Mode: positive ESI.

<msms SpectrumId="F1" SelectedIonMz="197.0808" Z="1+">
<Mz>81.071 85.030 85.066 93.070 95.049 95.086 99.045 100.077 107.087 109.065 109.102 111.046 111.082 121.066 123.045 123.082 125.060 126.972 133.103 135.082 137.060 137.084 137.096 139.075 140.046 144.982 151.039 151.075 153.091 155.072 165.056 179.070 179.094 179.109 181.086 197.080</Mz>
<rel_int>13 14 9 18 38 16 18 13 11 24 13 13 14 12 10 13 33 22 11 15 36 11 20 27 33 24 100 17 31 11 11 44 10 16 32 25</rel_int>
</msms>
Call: Likely formula C10H12O4 ([M+H]+, ion C10H13O4+). (p = 0.85). Eluted at 0.1 min.
Peaks:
85.066 C5H9O+ (loss of C5H4O3)
93.070 C7H9+ (loss of C3H4O4)
95.049 C6H7O+ (loss of C4H6O3)
95.086 C7H11+ (loss of C3H2O4)
99.045 C5H7O2+ (loss of C5H6O2)
109.065 C7H9O+ (loss of C3H4O3)
125.060 C7H9O2+ (loss of C3H4O2)
137.060 C8H9O2+ (loss of C2H4O2)
139.075 C8H11O2+ (loss of C2H2O2)
140.046 C7H8O3+•
151.039 C8H7O3+ (loss of C2H6O)
151.075 C9H11O2+ (loss of CH2O2)
179.070 C10H11O3+ (loss of H2O)
197.080 C10H13O4+ (precursor)
Possible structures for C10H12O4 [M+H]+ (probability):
Cantharidin, CC12C(=O)OC(=O)C1(C)C1CCC2O1 (6%)
ethyl 2-hydroxy-5-methoxybenzoate, CCOC(=O)c1cc(OC)ccc1O (5%)
other (89%)

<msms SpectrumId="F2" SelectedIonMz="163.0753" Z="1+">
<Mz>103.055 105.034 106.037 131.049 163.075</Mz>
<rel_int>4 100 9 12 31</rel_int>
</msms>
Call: Ion formula C10H11O2+; adduct and structure open. (p = 1.00). Eluted at 0.1 min.
Peaks:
103.055 C8H7+ (loss of C2H4O2)
105.034 C7H5O+ (loss of C3H6O)
131.049 C9H7O+ (loss of CH4O)
163.075 C10H11O2+ (precursor)
Possible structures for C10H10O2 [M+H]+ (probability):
Allyl benzoate, C=CCOC(=O)c1ccccc1 (29%)
Benzoylacetone, CC(=O)CC(=O)c1ccccc1 (5%)
other (66%)

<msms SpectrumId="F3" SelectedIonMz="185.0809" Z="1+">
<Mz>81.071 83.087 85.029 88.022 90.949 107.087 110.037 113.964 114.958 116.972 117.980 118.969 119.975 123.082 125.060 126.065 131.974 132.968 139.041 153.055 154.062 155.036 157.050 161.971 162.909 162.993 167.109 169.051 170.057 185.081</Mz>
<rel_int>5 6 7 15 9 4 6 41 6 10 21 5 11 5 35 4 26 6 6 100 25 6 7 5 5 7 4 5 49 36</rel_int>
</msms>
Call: Likely formula C9H12O4 ([M+H]+, ion C9H13O4+). (p = 0.99). Eluted at 0.0 min.
Peaks:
85.029 C4H5O2+ (loss of C5H8O2)
125.060 C7H9O2+ (loss of C2H4O2)
153.055 C8H9O3+ (loss of CH4O)
154.062 C8H10O3+•
157.050 C7H9O4+ (loss of C2H4)
170.057 C8H10O4+•
185.081 C9H13O4+ (precursor)
Possible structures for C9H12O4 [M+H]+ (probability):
3,4,5-Trimethoxyphenol, COc1cc(O)cc(OC)c1OC (11%)
2,4,5-trimethoxyphenol, COc1cc(OC)c(OC)cc1O (6%)
ubiquinol-0, COc1c(O)cc(C)c(O)c1OC (4%)
other (79%)

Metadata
Listed for the study as a whole: Homo sapiens, environmental samples
MS platform: Orbitrap (Q-Exactive)
Study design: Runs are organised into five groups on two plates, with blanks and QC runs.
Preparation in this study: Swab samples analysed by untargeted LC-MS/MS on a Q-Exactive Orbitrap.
Material: swab
